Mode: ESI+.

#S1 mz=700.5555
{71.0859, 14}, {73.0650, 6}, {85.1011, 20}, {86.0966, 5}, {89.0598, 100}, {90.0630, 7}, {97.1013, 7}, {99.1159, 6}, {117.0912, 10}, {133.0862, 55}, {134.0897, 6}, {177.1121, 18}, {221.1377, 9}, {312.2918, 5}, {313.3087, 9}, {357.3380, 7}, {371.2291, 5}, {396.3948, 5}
Likely formula C36H74O11 ([M+NH4]+, ion C36H78NO11+). Class: Organooxygen compounds. (p = 0.94). tR 32.9 min.
Possible structures for C36H74O11 [M+NH4]+ (probability): 0.50 CCCCCCCCCCCCCCCCOCCOCCOCCOCCOCCOCCOCCOCCOCCOCCO | 0.50 not listed

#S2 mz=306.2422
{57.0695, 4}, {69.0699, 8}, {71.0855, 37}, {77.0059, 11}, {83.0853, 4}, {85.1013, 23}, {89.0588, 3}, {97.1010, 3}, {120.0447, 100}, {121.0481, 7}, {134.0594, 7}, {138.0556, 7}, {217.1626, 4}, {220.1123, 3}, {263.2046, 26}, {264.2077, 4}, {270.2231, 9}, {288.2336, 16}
The ion is C19H32NO2+. Class: Benzene and substituted derivatives. (p = 1.00). tR 30.6 min.

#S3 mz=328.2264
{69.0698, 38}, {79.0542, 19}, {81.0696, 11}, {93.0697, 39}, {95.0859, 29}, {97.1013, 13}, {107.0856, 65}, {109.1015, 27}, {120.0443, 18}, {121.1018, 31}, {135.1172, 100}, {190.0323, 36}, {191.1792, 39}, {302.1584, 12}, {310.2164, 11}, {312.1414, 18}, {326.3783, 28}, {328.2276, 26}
Likely formula C21H29NO2 ([M+H]+, ion C21H30NO2+). (p = 0.86). tR 30.0 min.

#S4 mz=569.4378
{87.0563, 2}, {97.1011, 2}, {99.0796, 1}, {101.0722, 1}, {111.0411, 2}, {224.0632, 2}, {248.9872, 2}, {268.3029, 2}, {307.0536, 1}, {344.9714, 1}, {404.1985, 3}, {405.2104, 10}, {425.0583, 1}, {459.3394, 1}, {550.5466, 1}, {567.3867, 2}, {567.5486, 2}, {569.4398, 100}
Not annotated. tR 34.2 min.

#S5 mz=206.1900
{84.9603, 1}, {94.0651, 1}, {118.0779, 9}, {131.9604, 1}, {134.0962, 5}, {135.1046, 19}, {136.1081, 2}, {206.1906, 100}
Likely formula C14H23N ([M+H]+, ion C14H24N+). (p = 0.90). tR 36.1 min.
Possible structures for C14H23N [M+H]+ (probability): 0.10 4-(2,4,4-trimethylpentan-2-yl)aniline, CC(C)(C)CC(C)(C)c1ccc(N)cc1 | 0.05 4-(2-methylheptan-2-yl)aniline, CCCCCC(C)(C)c1ccc(N)cc1 | 0.85 not listed

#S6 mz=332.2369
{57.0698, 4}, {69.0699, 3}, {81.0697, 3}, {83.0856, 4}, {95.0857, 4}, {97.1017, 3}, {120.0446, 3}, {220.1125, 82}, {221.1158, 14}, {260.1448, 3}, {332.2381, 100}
Likely formula C24H29N ([M+H]+, ion C24H30N+). (p = 0.97). tR 31.9 min.
Possible structures for C24H29N [M+H]+ (probability): 0.18 N-[4-(2,4,4-trimethylpentan-2-yl)phenyl]naphthalen-1-amine, CC(C)(C)CC(C)(C)c1ccc(Nc2cccc3ccccc23)cc1 | 0.82 not listed

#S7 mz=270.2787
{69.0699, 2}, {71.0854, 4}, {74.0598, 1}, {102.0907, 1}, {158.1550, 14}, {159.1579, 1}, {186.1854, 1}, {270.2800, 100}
Likely formula C17H35NO ([M+H]+, ion C17H36NO+). (p = 0.94). tR 31.8 min.
Possible structures for C17H35NO [M+H]+ (probability): 0.14 N-octylnonanamide, CCCCCCCCNC(=O)CCCCCCCC | 0.09 N-(2-ethylhexyl)-3,5,5-trimethylhexanamide, CCCCC(CC)CNC(=O)CC(C)CC(C)(C)C | 0.06 7-methyl-N-octyloctanamide, CCCCCCCCNC(=O)CCCCCC(C)C | 0.71 not listed

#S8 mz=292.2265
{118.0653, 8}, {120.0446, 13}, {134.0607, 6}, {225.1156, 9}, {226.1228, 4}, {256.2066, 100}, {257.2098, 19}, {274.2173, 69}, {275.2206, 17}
Likely formula C18H29NO2 ([M+H]+, ion C18H30NO2+). (p = 0.96). tR 30.4 min.

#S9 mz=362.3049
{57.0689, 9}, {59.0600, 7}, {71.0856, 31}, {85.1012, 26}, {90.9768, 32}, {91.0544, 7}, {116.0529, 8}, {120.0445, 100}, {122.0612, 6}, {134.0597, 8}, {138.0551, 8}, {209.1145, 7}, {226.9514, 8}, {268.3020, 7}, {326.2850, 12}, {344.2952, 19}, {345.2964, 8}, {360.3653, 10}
The ion is C23H40NO2+. (p = 1.00). tR 34.7 min.

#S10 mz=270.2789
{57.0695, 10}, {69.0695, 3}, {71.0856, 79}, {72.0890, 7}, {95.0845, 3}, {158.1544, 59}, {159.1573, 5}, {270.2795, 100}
Likely formula C17H35NO ([M+H]+, ion C17H36NO+). (p = 0.95). tR 30.1 min.
Possible structures for C17H35NO [M+H]+ (probability): 0.17 N,N-bis(2-ethylhexyl)formamide, CCCCC(CC)CN(C=O)CC(CC)CCCC | 0.06 N,N-dioctylformamide, CCCCCCCCN(C=O)CCCCCCCC | 0.04 N-octylnonanamide, CCCCCCCCNC(=O)CCCCCCCC | 0.73 not listed

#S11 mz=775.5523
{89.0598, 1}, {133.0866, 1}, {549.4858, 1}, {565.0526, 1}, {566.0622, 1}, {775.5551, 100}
Likely formula C40H80O12 ([M+Na]+, ion C40H80NaO12+). This ion alone may not settle the call. (p = 0.92). tR 33.1 min.

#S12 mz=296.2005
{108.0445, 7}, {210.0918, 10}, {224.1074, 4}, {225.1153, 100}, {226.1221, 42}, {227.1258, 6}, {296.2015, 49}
The ion is C20H26NO+. (p = 0.99). tR 33.0 min.

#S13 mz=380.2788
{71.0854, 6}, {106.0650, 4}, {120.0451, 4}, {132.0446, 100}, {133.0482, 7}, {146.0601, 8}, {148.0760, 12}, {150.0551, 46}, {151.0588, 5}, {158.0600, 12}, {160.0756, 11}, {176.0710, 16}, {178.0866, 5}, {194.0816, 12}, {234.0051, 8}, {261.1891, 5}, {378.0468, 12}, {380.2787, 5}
Likely formula C22H37NO4 ([M+H]+, ion C22H38NO4+). Class: Benzene and substituted derivatives. (p = 1.00). tR 29.5 min.
Possible structures for C22H37NO4 [M+H]+ (probability): 0.16 CCCCCCCCCCCCOCC(O)CNc1ccccc1C(=O)O (in silico) | 0.84 not listed

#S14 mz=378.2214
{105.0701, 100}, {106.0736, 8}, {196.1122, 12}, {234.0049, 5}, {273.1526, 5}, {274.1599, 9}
Likely formula C28H27N ([M+H]+, ion C28H28N+). (p = 0.98). tR 30.6 min.
Possible structures for C28H27N [M+H]+ (probability): 0.16 4-(1-phenylethyl)-N-[4-(1-phenylethyl)phenyl]aniline, CC(c1ccccc1)c1ccc(Nc2ccc(C(C)c3ccccc3)cc2)cc1 | 0.05 2-(1-phenylethyl)-N-[2-(1-phenylethyl)phenyl]aniline, CC(c1ccccc1)c1ccccc1Nc1ccccc1C(C)c1ccccc1 | 0.79 not listed

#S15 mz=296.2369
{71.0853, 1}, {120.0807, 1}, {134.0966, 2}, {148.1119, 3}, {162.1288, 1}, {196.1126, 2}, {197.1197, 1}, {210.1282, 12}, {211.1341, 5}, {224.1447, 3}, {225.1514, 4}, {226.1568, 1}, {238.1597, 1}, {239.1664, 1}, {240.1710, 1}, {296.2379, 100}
Likely formula C21H29N ([M+H]+, ion C21H30N+). (p = 0.93). tR 31.7 min.

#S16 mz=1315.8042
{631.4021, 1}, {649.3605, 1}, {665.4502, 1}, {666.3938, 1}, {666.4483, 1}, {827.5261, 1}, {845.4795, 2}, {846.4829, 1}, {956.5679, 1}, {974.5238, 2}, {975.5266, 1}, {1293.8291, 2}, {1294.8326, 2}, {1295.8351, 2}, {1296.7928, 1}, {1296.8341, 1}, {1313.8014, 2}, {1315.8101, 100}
Unassigned. tR 29.9 min.

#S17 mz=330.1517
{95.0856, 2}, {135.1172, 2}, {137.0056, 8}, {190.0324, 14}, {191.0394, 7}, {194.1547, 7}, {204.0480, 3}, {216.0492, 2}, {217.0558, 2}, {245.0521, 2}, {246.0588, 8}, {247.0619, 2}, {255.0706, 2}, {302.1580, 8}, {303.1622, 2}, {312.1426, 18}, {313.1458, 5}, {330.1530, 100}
Likely formula C19H23NO2S ([M+H]+, ion C19H24NO2S+). (p = 0.94). tR 30.1 min.

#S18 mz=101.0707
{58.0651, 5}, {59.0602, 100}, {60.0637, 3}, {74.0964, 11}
Likely formula C4H8N2O ([M+H]+, ion C4H9N2O+). Class: Carboxylic acids and derivatives. (p = 0.90). tR 34.5 min.
Possible structures for C4H8N2O [M+H]+ (probability): 0.20 CC(=O)N(C)C=N (in silico) | 0.80 not listed

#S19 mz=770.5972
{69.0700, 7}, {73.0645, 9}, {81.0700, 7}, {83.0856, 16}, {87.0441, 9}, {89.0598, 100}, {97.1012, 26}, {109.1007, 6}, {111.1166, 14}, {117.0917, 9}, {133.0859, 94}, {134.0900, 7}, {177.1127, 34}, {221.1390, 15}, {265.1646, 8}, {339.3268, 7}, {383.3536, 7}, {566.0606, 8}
Likely formula C40H80O12 ([M+NH4]+, ion C40H84NO12+). Class: Organooxygen compounds. (p = 0.96). tR 33.1 min.
Possible structures for C40H80O12 [M+NH4]+ (probability): 0.20 CCCCCCCCC=CCCCCCCCCOCCOCCOCCOCCOCCOCCOCCOCCOCCOCCOCCO (in silico) | 0.80 not listed

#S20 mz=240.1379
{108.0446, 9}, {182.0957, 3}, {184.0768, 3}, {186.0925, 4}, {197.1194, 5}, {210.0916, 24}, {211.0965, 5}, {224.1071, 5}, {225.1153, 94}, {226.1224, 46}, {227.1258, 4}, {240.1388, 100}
The ion is C16H18NO+. (p = 0.99). tR 30.0 min.

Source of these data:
Organism: Pseudomonas protegens
Acquired on: maXis
Preparation in this study: Cultures grown in DMBgly, KsB, MM9 or R4 media; extracts analysed by LC-MS/MS on a maXis qTOF.
Strain: Pf5
Medium: DMBgly
Study: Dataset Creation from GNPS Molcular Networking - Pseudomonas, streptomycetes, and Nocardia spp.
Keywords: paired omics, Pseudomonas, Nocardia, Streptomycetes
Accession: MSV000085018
